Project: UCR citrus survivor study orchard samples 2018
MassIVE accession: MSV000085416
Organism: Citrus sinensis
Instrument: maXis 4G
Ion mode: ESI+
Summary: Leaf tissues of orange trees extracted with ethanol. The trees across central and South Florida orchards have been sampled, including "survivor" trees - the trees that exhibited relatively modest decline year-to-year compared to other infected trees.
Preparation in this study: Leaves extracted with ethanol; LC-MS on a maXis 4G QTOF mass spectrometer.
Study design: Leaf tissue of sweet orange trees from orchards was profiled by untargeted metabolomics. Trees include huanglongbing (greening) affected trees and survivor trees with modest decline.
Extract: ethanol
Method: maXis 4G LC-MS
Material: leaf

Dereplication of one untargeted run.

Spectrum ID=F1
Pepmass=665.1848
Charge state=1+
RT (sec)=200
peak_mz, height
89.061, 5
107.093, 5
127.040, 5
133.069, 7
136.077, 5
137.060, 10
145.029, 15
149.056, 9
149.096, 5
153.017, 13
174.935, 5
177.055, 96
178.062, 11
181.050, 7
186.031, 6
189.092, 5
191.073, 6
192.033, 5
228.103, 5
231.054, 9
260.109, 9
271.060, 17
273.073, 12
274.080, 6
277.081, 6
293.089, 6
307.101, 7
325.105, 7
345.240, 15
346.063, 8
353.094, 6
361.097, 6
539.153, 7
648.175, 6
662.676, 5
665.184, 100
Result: The ion is C32H34NaO14+. Another ion of the same compound would help confirm this. Confidence 0.92.
Peak assignments: 665.184: precursor; 273.073: C13H14NaO5+; 271.060: C15H11O5+; 178.062: C10H10O3+•; 177.055: C10H9O3+; 149.096: C10H13O+; 149.056: C7H10NaO2+; 145.029: C9H5O2+; 137.060: C8H9O2+; 127.040: C6H7O3+

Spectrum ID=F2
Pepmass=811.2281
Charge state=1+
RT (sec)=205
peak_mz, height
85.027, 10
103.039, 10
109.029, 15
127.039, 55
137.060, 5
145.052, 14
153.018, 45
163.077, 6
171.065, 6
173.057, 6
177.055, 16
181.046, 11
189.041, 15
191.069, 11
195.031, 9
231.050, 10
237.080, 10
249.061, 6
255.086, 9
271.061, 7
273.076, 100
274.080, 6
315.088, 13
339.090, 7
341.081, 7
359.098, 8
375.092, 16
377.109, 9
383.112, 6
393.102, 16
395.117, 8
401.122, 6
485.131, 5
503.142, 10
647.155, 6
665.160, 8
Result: Ion C36H43O21+, likely [M+H]+ of C36H42O21; structure open. Class: Flavonoids. Confidence 0.92.
Peak assignments: 401.122: C21H21O8+; 395.117: C15H23O12+; 393.102: C15H21O12+; 383.112: C21H19O7+; 375.092: C15H19O11+; 359.098: C15H19O10+; 341.081: C22H13O4+; 273.076: C15H13O5+; 255.086: C12H15O6+; 249.061: C9H13O8+; 231.050: C9H11O7+; 191.069: C11H11O3+; 177.055: C10H9O3+; 171.065: C8H11O4+; 153.018: C7H5O4+; 137.060: C8H9O2+; 127.039: C6H7O3+; 109.029: C6H5O2+; 103.039: C4H7O3+

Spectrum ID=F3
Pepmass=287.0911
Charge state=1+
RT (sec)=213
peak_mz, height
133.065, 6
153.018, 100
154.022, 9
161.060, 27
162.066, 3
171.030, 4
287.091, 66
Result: Level 2: isosakuranetin | C16H14O5 | [M+H]+ | COc1ccc(C2CC(=O)c3c(O)cc(O)cc3O2)cc1 Stereochemistry is not determined. (Flavonoids).
Peak assignments: 287.091: precursor; 171.030: C7H7O5+ (loss of C9H8); 161.060: C10H9O2+ (loss of C6H6O3); 153.018: C7H5O4+ (loss of C9H10O); 133.065: C9H9O+ (loss of C7H6O4)

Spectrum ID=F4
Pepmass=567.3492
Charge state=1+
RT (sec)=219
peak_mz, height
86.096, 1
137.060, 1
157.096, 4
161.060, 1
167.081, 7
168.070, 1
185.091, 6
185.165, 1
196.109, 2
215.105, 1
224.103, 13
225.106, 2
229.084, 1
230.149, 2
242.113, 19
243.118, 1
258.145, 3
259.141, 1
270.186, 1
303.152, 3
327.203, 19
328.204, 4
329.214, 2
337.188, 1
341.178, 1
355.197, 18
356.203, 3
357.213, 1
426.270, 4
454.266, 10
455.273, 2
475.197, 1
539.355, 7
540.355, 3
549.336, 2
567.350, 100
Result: Ion C27H47N6O7+, likely [M+H]+ of C27H46N6O7; structure open. Class: Carboxylic acids and derivatives. Confidence 0.98.
Peak assignments: 567.350: precursor; 549.336: C27H45N6O6+ (loss of H2O); 539.355: C26H47N6O6+ (loss of CO); 454.266: C21H36N5O6+ (loss of C6H11NO); 426.270: C20H36N5O5+ (loss of C7H11NO2); 357.213: C16H29N4O5+; 356.203: C16H28N4O5+•; 355.197: C16H27N4O5+; 341.178: C10H25N6O7+; 329.214: C10H29N6O6+; 327.203: C15H27N4O4+; 270.186: C18H24NO+; 259.141: C10H19N4O4+; 258.145: C11H20N3O4+; 242.113: C10H16N3O4+; 230.149: C10H20N3O3+; 224.103: C10H14N3O3+; 185.165: C10H21N2O+; 185.091: C6H11N5O2+•; 167.081: C8H11N2O2+; 161.060: C10H9O2+; 157.096: C7H13N2O2+; 137.060: C8H9O2+; 86.096: C5H12N+
Chance of each structure for C27H46N6O7 [M+H]+: Cyclo(glycylleucylvalylleucylprolylseryl), CC(C)CC1N=C(O)C(C(C)C)N=C(O)C(CC(C)C)N=C(O)CN=C(O)C(CO)N=C(O)C2CCCN2C1=O, p=9%; CCC(C)C1NC(=O)CNC(=O)C(CO)NC(=O)C2CCCN2C(=O)C(C(C)CC)NC(=O)C(C(C)C)NC1=O (in silico), p=6%; not listed, p=85%

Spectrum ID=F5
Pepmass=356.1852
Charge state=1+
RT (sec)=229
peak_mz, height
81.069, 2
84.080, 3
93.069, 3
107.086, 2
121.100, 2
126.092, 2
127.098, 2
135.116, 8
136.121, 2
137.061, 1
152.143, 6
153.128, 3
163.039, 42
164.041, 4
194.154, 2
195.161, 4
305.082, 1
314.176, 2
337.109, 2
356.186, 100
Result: The ion is C21H26NO4+. Confidence 0.99.
Peak assignments: 356.186: precursor; 314.176: C19H24NO3+ (loss of C2H2O); 194.154: C12H20NO+ (loss of C9H6O3); 163.039: C9H7O3+ (loss of C12H19NO); 153.128: C10H17O+; 152.143: C10H18N+; 135.116: C10H15+; 126.092: C7H12NO+; 107.086: C8H11+; 93.069: C7H9+; 84.080: C5H10N+; 81.069: C6H9+

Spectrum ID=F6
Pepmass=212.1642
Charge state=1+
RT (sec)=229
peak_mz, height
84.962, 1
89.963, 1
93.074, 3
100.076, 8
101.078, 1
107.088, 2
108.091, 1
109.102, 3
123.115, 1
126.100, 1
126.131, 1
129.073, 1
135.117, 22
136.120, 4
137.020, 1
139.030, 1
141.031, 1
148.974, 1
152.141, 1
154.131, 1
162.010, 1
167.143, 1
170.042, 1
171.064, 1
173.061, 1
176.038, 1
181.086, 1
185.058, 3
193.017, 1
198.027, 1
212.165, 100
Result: The ion is C12H22NO2+. Confidence 0.95.
Peak assignments: 212.165: precursor; 167.143: C11H19O+ (loss of CH3NO); 135.117: C10H15+ (loss of C2H7NO2); 100.076: C5H10NO+ (loss of C7H12O)

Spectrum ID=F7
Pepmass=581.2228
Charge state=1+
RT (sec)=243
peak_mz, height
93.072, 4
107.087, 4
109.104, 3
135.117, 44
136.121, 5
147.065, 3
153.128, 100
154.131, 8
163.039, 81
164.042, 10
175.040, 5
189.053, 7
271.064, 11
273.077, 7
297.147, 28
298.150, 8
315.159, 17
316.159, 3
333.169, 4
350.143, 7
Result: Ion C28H37O13+, likely [M+H]+ of C28H36O13; structure open. Class: Fatty Acyls. Confidence 0.95.
Peak assignments: 333.169: C19H25O5+; 315.159: C19H23O4+; 297.147: C19H21O3+; 273.077: C15H13O5+; 163.039: C9H7O3+; 153.128: C10H17O+; 135.117: C10H15+

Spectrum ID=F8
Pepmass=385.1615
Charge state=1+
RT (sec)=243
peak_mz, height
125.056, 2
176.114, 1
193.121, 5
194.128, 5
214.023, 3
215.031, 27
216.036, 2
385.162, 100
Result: Ion C20H26NaO6+, likely [M+Na]+ of C20H26O6; structure open. Class: Coumarins and derivatives. Confidence 0.99.
Peak assignments: 385.162: precursor; 215.031: C10H8NaO4+ (loss of C10H18O2); 214.023: C10H7NaO4+•; 193.121: C10H18NaO2+ (loss of C10H8O4); 125.056: C5H10NaO2+
Chance of each structure for C20H26O6 [M+Na]+: COc1c(OCC=C(C)CCC(O)C(C)(C)O)ccc2ccc(=O)oc12, p=16%; COc1cc2ccc(=O)oc2cc1OCC=C(C)CCC(O)C(C)(C)O, p=5%; COc1cc2ccc(=O)oc2cc1OCC=C(C)C(O)CCC(C)(C)O, p=4%; not listed, p=75%
